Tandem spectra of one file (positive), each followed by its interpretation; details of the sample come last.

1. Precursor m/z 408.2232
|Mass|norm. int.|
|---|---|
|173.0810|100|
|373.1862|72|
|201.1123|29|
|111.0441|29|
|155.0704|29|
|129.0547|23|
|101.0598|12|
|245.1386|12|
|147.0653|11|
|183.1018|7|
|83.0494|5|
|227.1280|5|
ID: Likely formula C18H30O9 ([M+NH4]+, ion C18H34NO9+). Confidence 1.00. Retention time: 407 s.
Fragment ions: 83.0494 = C5H7O+ | 101.0598 = C5H9O2+ | 111.0441 = C6H7O2+ | 147.0653 = C6H11O4+ | 155.0704 = C8H11O3+ | 173.0810 = C8H13O4+ | 183.1018 = C10H15O3+ | 201.1123 = C10H17O4+ | 227.1280 = C12H19O4+ | 245.1386 = C12H21O5+ | 373.1862 = C18H29O8+ loss of H2O + NH3
Possible structures for C18H30O9 [M+NH4]+ (probability): O=C(O)CCCCC(=O)OCCCCOC(=O)CCCCC(=O)OCCO (in silico): 0.13 | not listed: 0.87

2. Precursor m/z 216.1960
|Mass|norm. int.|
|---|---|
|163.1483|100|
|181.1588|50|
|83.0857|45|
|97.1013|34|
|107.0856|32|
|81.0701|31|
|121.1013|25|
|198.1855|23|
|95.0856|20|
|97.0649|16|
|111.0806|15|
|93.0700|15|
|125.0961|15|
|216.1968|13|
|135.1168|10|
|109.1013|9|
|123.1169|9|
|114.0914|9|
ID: Composition C12H26NO2+; not identified further. Confidence 1.00. Retention time: 410 s.
Fragment ions: 81.0701 = C6H9+ | 83.0857 = C6H11+ | 93.0700 = C7H9+ | 95.0856 = C7H11+ | 97.0649 = C6H9O+ | 97.1013 = C7H13+ | 107.0856 = C8H11+ | 109.1013 = C8H13+ | 111.0806 = C7H11O+ | 114.0914 = C6H12NO+ | 121.1013 = C9H13+ loss of C3H13NO2 | 123.1169 = C9H15+ loss of C3H11NO2 | 135.1168 = C10H15+ loss of C2H11NO2 | 163.1483 = C12H19+ loss of 2 H2O + NH3 | 181.1588 = C12H21O+ loss of H2O + NH3 | 198.1855 = C12H24NO+ loss of H2O | 216.1968 = C12H26NO2+ precursor

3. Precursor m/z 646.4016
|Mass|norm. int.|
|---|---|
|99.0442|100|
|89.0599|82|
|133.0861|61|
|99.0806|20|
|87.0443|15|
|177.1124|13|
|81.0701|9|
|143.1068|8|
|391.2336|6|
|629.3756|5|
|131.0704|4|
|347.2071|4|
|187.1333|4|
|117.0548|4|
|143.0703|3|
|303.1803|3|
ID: Likely formula C29H56O14 ([M+NH4]+, ion C29H60NO14+). Likely class: Carboxylic acids and derivatives. Confidence 0.99. Retention time: 414 s.
Fragment ions: 81.0701 = C6H9+ | 87.0443 = C4H7O2+ | 89.0599 = C4H9O2+ | 99.0442 = C5H7O2+ | 99.0806 = C6H11O+ | 131.0704 = C6H11O3+ | 133.0861 = C6H13O3+ | 143.1068 = C8H15O2+ | 177.1124 = C8H17O4+ | 187.1333 = C10H19O3+ | 347.2071 = C17H31O7+ | 629.3756 = C29H57O14+ loss of NH3
Possible structures for C29H56O14 [M+NH4]+ (probability): C#CCOCCOCCOCCOCCOCCOCCOCCOCCOCCOCCOCCOCCOCCO: 0.21 | not listed: 0.79

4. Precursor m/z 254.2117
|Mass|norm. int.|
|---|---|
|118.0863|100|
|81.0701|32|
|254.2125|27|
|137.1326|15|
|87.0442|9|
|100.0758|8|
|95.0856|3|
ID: Composition C15H28NO2+; not identified further. Confidence 0.96. Retention time: 415 s.
Fragment ions: 81.0701 = C6H9+ | 87.0442 = C4H7O2+ | 100.0758 = C5H10NO+ | 118.0863 = C5H12NO2+ | 137.1326 = C10H17+ | 254.2125 = C15H28NO2+ precursor

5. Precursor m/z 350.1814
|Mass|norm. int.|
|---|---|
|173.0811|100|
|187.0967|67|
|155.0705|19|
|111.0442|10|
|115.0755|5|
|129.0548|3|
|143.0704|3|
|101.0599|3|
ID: Likely formula C15H24O8 ([M+NH4]+, ion C15H28NO8+). Likely class: Carboxylic acids and derivatives. Confidence 0.99. Retention time: 417 s.
Fragment ions: 111.0442 = C6H7O2+ | 115.0755 = C6H11O2+ | 155.0705 = C8H11O3+ | 173.0811 = C8H13O4+ | 187.0967 = C9H15O4+

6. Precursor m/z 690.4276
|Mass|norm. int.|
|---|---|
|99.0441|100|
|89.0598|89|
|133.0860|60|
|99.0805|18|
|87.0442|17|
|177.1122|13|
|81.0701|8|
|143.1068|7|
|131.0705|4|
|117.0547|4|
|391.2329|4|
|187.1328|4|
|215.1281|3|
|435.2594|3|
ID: Likely formula C31H60O15 ([M+NH4]+, ion C31H64NO15+). Likely class: Organooxygen compounds. Confidence 0.99. Retention time: 419 s.
Fragment ions: 81.0701 = C6H9+ | 87.0442 = C4H7O2+ | 89.0598 = C4H9O2+ | 99.0441 = C5H7O2+ | 99.0805 = C6H11O+ | 117.0547 = C5H9O3+ | 131.0705 = C6H11O3+ | 133.0860 = C6H13O3+ | 143.1068 = C8H15O2+ | 177.1122 = C8H17O4+
Possible structures for C31H60O15 [M+NH4]+ (probability): C#CCOCCOCCOCCOCCOCCOCCOCCOCCOCCOCCOCCOCCOCCOCCO: 0.19 | C=CC(=O)OCCOCCOCCOCCOCCOCCOCCOCCOCCOCCOCCOCCOCCOCC: 0.06 | not listed: 0.75

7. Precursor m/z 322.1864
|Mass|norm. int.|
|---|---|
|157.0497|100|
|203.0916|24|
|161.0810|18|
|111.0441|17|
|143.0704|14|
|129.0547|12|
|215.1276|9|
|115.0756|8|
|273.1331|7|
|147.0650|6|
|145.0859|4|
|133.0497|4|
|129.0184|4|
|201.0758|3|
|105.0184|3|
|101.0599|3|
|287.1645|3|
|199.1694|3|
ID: Likely formula C14H24O7 ([M+NH4]+, ion C14H28NO7+). Confidence 0.95. Retention time: 419 s.
Fragment ions: 111.0441 = C6H7O2+ | 115.0756 = C6H11O2+ | 133.0497 = C5H9O4+ | 143.0704 = C7H11O3+ | 145.0859 = C7H13O3+ | 147.0650 = C6H11O4+ | 157.0497 = C7H9O4+ | 161.0810 = C7H13O4+ | 203.0916 = C9H15O5+ | 215.1276 = C11H19O4+ | 273.1331 = C13H21O6+ loss of CH7NO

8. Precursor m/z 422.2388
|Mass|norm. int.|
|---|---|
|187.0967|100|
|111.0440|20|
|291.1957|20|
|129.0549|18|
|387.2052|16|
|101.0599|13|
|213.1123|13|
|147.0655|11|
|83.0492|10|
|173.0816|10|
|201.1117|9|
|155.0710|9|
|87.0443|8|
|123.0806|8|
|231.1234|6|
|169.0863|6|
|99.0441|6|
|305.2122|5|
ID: Likely formula C19H32O9 ([M+NH4]+, ion C19H36NO9+). Confidence 0.92. Retention time: 420 s.
Fragment ions: 83.0492 = C5H7O+ | 87.0443 = C4H7O2+ | 99.0441 = C5H7O2+ | 101.0599 = C5H9O2+ | 111.0440 = C6H7O2+ | 123.0806 = C8H11O+ | 147.0655 = C6H11O4+ | 155.0710 = C8H11O3+ | 169.0863 = C9H13O3+ | 173.0816 = C8H13O4+ | 187.0967 = C9H15O4+ | 201.1117 = C10H17O4+ | 213.1123 = C11H17O4+ | 231.1234 = C11H19O5+ | 291.1957 = C18H27O3+

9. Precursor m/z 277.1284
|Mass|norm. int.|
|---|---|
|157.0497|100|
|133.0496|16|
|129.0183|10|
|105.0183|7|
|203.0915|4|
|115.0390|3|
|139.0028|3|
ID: Triethyl citrate, C12H20O7, [M+H]+, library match (level 2). SMILES CCOC(=O)CC(O)(CC(=O)OCC)C(=O)OCC. Compound class: Organic acids and derivatives > Carboxylic acids and derivatives. Retention time: 421 s.
Fragment ions: 105.0183 = C3H5O4+ | 115.0390 = C5H7O3+ | 129.0183 = C5H5O4+ | 133.0496 = C5H9O4+ | 157.0497 = C7H9O4+ | 203.0915 = C9H15O5+ loss of C3H6O2

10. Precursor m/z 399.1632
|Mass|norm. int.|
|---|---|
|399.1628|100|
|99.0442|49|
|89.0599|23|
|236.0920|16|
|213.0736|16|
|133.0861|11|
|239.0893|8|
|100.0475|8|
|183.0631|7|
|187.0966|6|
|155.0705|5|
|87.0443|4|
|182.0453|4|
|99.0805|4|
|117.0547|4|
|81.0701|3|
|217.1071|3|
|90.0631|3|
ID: Likely formula C17H28O9 ([M+Na]+, ion C17H28NaO9+). Confidence 0.94. Retention time: 423 s.
Fragment ions: 81.0701 = C6H9+ | 87.0443 = C4H7O2+ | 89.0599 = C4H9O2+ | 99.0442 = C5H7O2+ | 99.0805 = C6H11O+ | 117.0547 = C5H9O3+ | 133.0861 = C6H13O3+ | 155.0705 = C8H11O3+ | 183.0631 = C7H12NaO4+ | 187.0966 = C9H15O4+ | 213.0736 = C8H14NaO5+ | 217.1071 = C10H17O5+ | 239.0893 = C10H16NaO5+ | 399.1628 = C17H28NaO9+ precursor

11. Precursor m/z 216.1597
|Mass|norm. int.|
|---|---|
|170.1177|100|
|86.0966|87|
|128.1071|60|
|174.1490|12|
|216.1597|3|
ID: C11H21NO3, seen as [M+H]+; assigned to Ethyl 3-(N-butylacetamido)propionate, CCCCN(CCC(=O)OCC)C(C)=O. Likely class: Carboxylic acids and derivatives. Confidence 0.96. Retention time: 424 s.
Fragment ions: 86.0966 = C5H12N+ | 128.1071 = C7H14NO+ loss of C4H8O2 | 170.1177 = C9H16NO2+ loss of C2H6O | 174.1490 = C9H20NO2+ loss of C2H2O | 216.1597 = C11H22NO3+ precursor
Possible structures for C11H21NO3 [M+H]+ (probability): Ethyl 3-(N-butylacetamido)propionate, CCCCN(CCC(=O)OCC)C(C)=O: 0.96 | not listed: 0.04

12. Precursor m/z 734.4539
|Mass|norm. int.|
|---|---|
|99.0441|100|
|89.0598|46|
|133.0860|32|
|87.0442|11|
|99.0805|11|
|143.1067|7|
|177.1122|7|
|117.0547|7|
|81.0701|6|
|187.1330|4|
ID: Likely formula C33H64O16 ([M+NH4]+, ion C33H68NO16+). Confidence 0.97. Retention time: 426 s.
Fragment ions: 81.0701 = C6H9+ | 87.0442 = C4H7O2+ | 89.0598 = C4H9O2+ | 99.0441 = C5H7O2+ | 99.0805 = C6H11O+ | 117.0547 = C5H9O3+ | 133.0860 = C6H13O3+ | 143.1067 = C8H15O2+ | 177.1122 = C8H17O4+

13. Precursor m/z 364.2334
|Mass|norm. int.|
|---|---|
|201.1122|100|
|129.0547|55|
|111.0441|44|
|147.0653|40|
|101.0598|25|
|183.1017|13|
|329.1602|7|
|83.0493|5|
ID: Likely formula C17H30O7 ([M+NH4]+, ion C17H34NO7+). Confidence 0.98. Retention time: 426 s.
Fragment ions: 83.0493 = C5H7O+ | 101.0598 = C5H9O2+ | 111.0441 = C6H7O2+ | 147.0653 = C6H11O4+ | 183.1017 = C10H15O3+ | 201.1122 = C10H17O4+

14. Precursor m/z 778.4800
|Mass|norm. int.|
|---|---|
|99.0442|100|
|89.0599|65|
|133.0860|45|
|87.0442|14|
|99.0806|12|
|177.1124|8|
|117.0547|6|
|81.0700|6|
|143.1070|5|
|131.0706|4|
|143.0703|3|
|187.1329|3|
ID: Likely formula C35H68O17 ([M+NH4]+, ion C35H72NO17+). Confidence 0.99. Retention time: 426 s.
Fragment ions: 81.0700 = C6H9+ | 87.0442 = C4H7O2+ | 89.0599 = C4H9O2+ | 99.0442 = C5H7O2+ | 99.0806 = C6H11O+ | 117.0547 = C5H9O3+ | 133.0860 = C6H13O3+ | 143.1070 = C8H15O2+ | 177.1124 = C8H17O4+
Possible structures for C35H68O17 [M+NH4]+ (probability): C#CCOCCOCCOCCOCCOCCOCCOCCOCCOCCOCCOCCOCCOCCOCCOCCOCCO: 0.16 | not listed: 0.84

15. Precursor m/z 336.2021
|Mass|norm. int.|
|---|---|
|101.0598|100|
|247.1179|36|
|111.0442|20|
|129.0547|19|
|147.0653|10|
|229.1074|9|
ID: Likely formula C15H26O7 ([M+NH4]+, ion C15H30NO7+). Confidence 0.92. Retention time: 427 s.
Fragment ions: 101.0598 = C5H9O2+ | 111.0442 = C6H7O2+ | 147.0653 = C6H11O4+ | 247.1179 = C11H19O6+ loss of C4H11NO
Possible structures for C15H26O7 [M+NH4]+ (probability): 5-[6-(4-hydroxybutoxy)-6-oxohexanoyl]oxypentanoic acid, O=C(O)CCCCOC(=O)CCCCC(=O)OCCCCO: 0.21 | not listed: 0.79

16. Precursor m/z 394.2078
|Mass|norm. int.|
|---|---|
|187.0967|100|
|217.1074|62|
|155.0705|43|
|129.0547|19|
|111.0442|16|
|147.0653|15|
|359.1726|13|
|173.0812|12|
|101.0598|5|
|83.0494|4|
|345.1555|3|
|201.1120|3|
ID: Likely formula C17H28O9 ([M+NH4]+, ion C17H32NO9+). Likely class: Carboxylic acids and derivatives. Confidence 0.99. Retention time: 427 s.
Fragment ions: 83.0494 = C5H7O+ | 101.0598 = C5H9O2+ | 111.0442 = C6H7O2+ | 147.0653 = C6H11O4+ | 155.0705 = C8H11O3+ | 173.0812 = C8H13O4+ | 187.0967 = C9H15O4+ | 217.1074 = C10H17O5+
Possible structures for C17H28O9 [M+NH4]+ (probability): COC(=O)CCCCC(=O)OCCOCCOC(=O)CCCCC(=O)O (in silico): 0.14 | not listed: 0.86

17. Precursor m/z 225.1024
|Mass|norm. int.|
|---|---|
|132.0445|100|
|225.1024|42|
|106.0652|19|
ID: Composition C14H13N2O+; not identified further. Confidence 1.00. Retention time: 429 s.
Fragment ions: 106.0652 = C7H8N+ | 132.0445 = C8H6NO+ loss of C6H7N | 225.1024 = C14H13N2O+ precursor

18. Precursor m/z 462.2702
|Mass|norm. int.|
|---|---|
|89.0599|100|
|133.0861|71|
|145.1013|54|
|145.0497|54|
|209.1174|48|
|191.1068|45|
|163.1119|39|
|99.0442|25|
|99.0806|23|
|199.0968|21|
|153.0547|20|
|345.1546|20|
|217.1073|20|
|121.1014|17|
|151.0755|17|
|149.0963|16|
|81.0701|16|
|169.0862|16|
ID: Likely formula C22H36O9 ([M+NH4]+, ion C22H40NO9+). Confidence 0.93. Retention time: 436 s.
Fragment ions: 81.0701 = C6H9+ | 89.0599 = C4H9O2+ | 99.0442 = C5H7O2+ | 99.0806 = C6H11O+ | 121.1014 = C9H13+ | 133.0861 = C6H13O3+ | 145.0497 = C6H9O4+ | 145.1013 = C11H13+ | 149.0963 = C10H13O+ | 151.0755 = C9H11O2+ | 153.0547 = C8H9O3+ | 163.1119 = C11H15O+ | 169.0862 = C9H13O3+ | 191.1068 = C12H15O2+ | 199.0968 = C10H15O4+ | 209.1174 = C12H17O3+ | 217.1073 = C10H17O5+ | 345.1546 = C16H25O8+

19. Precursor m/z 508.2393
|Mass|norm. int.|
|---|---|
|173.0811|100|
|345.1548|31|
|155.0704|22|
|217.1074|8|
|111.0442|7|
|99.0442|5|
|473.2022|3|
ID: Likely formula C22H34O12 ([M+NH4]+, ion C22H38NO12+). Likely class: Carboxylic acids and derivatives. Confidence 0.89. Retention time: 440 s.
Fragment ions: 99.0442 = C5H7O2+ | 111.0442 = C6H7O2+ | 155.0704 = C8H11O3+ | 173.0811 = C8H13O4+ | 217.1074 = C10H17O5+ | 345.1548 = C16H25O8+
Possible structures for C22H34O12 [M+NH4]+ (probability): O=C(O)CCCCC(=O)OCCOC(=O)CCCCC(=O)OCCOC(=O)CCCCC(=O)O (in silico): 0.19 | bis[2-[2-(4-oxobutanoyloxy)ethoxy]ethyl] hexanedioate, O=CCCC(=O)OCCOCCOC(=O)CCCCC(=O)OCCOCCOC(=O)CCC=O: 0.03 | not listed: 0.78

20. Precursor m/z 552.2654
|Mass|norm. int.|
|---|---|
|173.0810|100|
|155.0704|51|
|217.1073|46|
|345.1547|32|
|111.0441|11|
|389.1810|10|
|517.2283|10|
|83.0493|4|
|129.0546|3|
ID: Likely formula C24H38O13 ([M+NH4]+, ion C24H42NO13+). Likely class: Carboxylic acids and derivatives. Confidence 0.98. Retention time: 442 s.
Fragment ions: 111.0441 = C6H7O2+ | 155.0704 = C8H11O3+ | 173.0810 = C8H13O4+ | 217.1073 = C10H17O5+ | 345.1547 = C16H25O8+ | 389.1810 = C18H29O9+ | 517.2283 = C24H37O12+ loss of H2O + NH3
Possible structures for C24H38O13 [M+NH4]+ (probability): O=C(O)CCCCC(=O)OCCOC(=O)CCCCC(=O)OCCOC(=O)CCCCC(=O)OCCO (in silico): 0.08 | O=C(O)CCCCC(=O)OCCOCCOC(=O)CCCCC(=O)OCCOC(=O)CCCCC(=O)O (in silico): 0.03 | not listed: 0.89

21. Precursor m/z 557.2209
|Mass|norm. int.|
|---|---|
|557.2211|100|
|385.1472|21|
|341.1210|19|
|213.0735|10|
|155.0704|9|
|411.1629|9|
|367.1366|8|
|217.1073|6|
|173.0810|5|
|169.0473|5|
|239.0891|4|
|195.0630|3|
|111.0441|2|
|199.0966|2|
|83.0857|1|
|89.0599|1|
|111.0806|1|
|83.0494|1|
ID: Likely formula C24H38O13 ([M+Na]+, ion C24H38NaO13+). Likely class: Carboxylic acids and derivatives. Confidence 0.99. Retention time: 442 s.
Fragment ions: 83.0857 = C6H11+ | 111.0441 = C6H7O2+ | 155.0704 = C8H11O3+ | 169.0473 = C6H10NaO4+ | 173.0810 = C8H13O4+ | 195.0630 = C8H12NaO4+ | 199.0966 = C10H15O4+ | 213.0735 = C8H14NaO5+ | 217.1073 = C10H17O5+ | 239.0891 = C10H16NaO5+ | 341.1210 = C14H22NaO8+ | 367.1366 = C16H24NaO8+ | 385.1472 = C16H26NaO9+ | 411.1629 = C18H28NaO9+ | 557.2211 = C24H38NaO13+ precursor
Possible structures for C24H38O13 [M+Na]+ (probability): O=C(O)CCCCC(=O)OCCOC(=O)CCCCC(=O)OCCOC(=O)CCCCC(=O)OCCO (in silico): 0.17 | not listed: 0.83

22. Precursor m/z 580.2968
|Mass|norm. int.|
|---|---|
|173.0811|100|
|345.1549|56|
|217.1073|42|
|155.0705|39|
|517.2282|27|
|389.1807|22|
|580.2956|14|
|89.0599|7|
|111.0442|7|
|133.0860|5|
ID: Likely formula C26H42O13 ([M+NH4]+, ion C26H46NO13+). Confidence 0.90. Retention time: 443 s.
Fragment ions: 89.0599 = C4H9O2+ | 111.0442 = C6H7O2+ | 133.0860 = C6H13O3+ | 155.0705 = C8H11O3+ | 173.0811 = C8H13O4+ | 217.1073 = C10H17O5+ | 345.1549 = C16H25O8+ | 389.1807 = C18H29O9+ | 517.2282 = C24H37O12+ loss of C2H9NO | 580.2956 = C26H46NO13+ precursor

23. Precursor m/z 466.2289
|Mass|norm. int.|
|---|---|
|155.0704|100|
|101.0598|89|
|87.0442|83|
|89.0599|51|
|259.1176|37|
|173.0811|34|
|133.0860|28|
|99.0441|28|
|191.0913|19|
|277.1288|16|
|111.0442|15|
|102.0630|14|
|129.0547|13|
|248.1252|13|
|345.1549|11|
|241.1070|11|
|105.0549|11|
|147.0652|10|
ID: Likely formula C20H32O11 ([M+NH4]+, ion C20H36NO11+). Likely class: Carboxylic acids and derivatives. Confidence 0.98. Retention time: 443 s.
Fragment ions: 87.0442 = C4H7O2+ | 89.0599 = C4H9O2+ | 99.0441 = C5H7O2+ | 101.0598 = C5H9O2+ | 105.0549 = C4H9O3+ | 111.0442 = C6H7O2+ | 133.0860 = C6H13O3+ | 147.0652 = C6H11O4+ | 155.0704 = C8H11O3+ | 173.0811 = C8H13O4+ | 191.0913 = C8H15O5+ | 241.1070 = C12H17O5+ | 259.1176 = C12H19O6+ | 277.1288 = C12H21O7+ | 345.1549 = C16H25O8+

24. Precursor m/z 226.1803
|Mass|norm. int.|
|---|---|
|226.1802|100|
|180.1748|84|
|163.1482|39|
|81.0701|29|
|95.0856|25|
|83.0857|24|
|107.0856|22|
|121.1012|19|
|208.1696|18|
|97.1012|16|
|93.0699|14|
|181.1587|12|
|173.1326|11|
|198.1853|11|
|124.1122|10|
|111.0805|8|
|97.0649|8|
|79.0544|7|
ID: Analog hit: Brassylic acid | O=C(O)CCCCCCCCCCCC(=O)O | [M+H-H2O]+ | delta -0.9840 | +HN -O. That gives C13H24NO2+. Probably O replaced by NH (such as acid to amide); the site is not known. Treat the relationship as a lead only. Retention time: 445 s.
Fragment ions: 79.0544 = C6H7+ | 81.0701 = C6H9+ | 83.0857 = C6H11+ | 93.0699 = C7H9+ | 95.0856 = C7H11+ | 97.0649 = C6H9O+ | 97.1012 = C7H13+ | 107.0856 = C8H11+ | 111.0805 = C7H11O+ | 121.1012 = C9H13+ | 124.1122 = C8H14N+ | 163.1482 = C12H19+ loss of CH5NO2 | 173.1326 = C13H17+ loss of 2 H2O + NH3 | 180.1748 = C12H22N+ loss of CH2O2 | 181.1587 = C12H21O+ loss of CH3NO | 208.1696 = C13H22NO+ loss of H2O | 226.1802 = C13H24NO2+ precursor

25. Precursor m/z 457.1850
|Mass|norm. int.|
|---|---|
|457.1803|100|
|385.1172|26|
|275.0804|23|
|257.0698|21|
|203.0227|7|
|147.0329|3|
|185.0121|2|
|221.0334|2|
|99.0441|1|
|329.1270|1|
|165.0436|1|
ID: No confident match or formula. Retention time: 447 s.

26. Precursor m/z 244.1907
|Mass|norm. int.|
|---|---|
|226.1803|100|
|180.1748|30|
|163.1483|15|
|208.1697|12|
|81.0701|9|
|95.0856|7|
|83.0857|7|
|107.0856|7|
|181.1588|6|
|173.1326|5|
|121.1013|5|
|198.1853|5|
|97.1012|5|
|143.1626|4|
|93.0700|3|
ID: Likely formula C13H25NO3 ([M+H]+, ion C13H26NO3+). Likely class: Fatty Acyls. Confidence 0.98. Retention time: 447 s.
Fragment ions: 81.0701 = C6H9+ | 83.0857 = C6H11+ | 95.0856 = C7H11+ | 97.1012 = C7H13+ | 107.0856 = C8H11+ | 121.1013 = C9H13+ | 163.1483 = C12H19+ loss of CH7NO3 | 173.1326 = C13H17+ loss of H9NO3 | 180.1748 = C12H22N+ loss of CH2O2 + H2O | 181.1588 = C12H21O+ loss of CH5NO2 | 198.1853 = C12H24NO+ loss of CH2O2 | 208.1697 = C13H22NO+ loss of 2 H2O | 226.1803 = C13H24NO2+ loss of H2O
Possible structures for C13H25NO3 [M+H]+ (probability): 13-amino-13-oxotridecanoic acid, NC(=O)CCCCCCCCCCCC(=O)O (in silico): 0.21 | not listed: 0.79

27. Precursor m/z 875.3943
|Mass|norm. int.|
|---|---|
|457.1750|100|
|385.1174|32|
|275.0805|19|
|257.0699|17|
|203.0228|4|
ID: Unknown. Retention time: 449 s.

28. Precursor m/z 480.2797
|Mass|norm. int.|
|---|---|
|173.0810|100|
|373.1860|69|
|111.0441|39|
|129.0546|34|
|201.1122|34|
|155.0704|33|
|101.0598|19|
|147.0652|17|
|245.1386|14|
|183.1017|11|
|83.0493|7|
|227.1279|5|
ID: Likely formula C22H38O10 ([M+NH4]+, ion C22H42NO10+). Confidence 0.99. Retention time: 450 s.
Fragment ions: 83.0493 = C5H7O+ | 101.0598 = C5H9O2+ | 111.0441 = C6H7O2+ | 147.0652 = C6H11O4+ | 155.0704 = C8H11O3+ | 173.0810 = C8H13O4+ | 183.1017 = C10H15O3+ | 201.1122 = C10H17O4+ | 227.1279 = C12H19O4+ | 245.1386 = C12H21O5+

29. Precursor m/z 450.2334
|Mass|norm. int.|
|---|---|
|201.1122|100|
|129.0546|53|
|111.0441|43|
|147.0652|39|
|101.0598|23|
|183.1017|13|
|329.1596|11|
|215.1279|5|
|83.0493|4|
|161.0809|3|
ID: Likely formula C20H32O10 ([M+NH4]+, ion C20H36NO10+). Likely class: Carboxylic acids and derivatives. Confidence 0.97. Retention time: 450 s.
Fragment ions: 83.0493 = C5H7O+ | 101.0598 = C5H9O2+ | 111.0441 = C6H7O2+ | 147.0652 = C6H11O4+ | 183.1017 = C10H15O3+ | 201.1122 = C10H17O4+ | 215.1279 = C11H19O4+ | 329.1596 = C16H25O7+

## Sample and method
Source given for the study: environmental samples
MS platform: Q Exactive
Study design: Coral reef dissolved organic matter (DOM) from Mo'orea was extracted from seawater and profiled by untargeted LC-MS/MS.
Material: seawater DOM (PPL extract)
Method: Q Exactive LC-MS/MS, PPL extract
Setting: coral reef, Mo'orea
Study: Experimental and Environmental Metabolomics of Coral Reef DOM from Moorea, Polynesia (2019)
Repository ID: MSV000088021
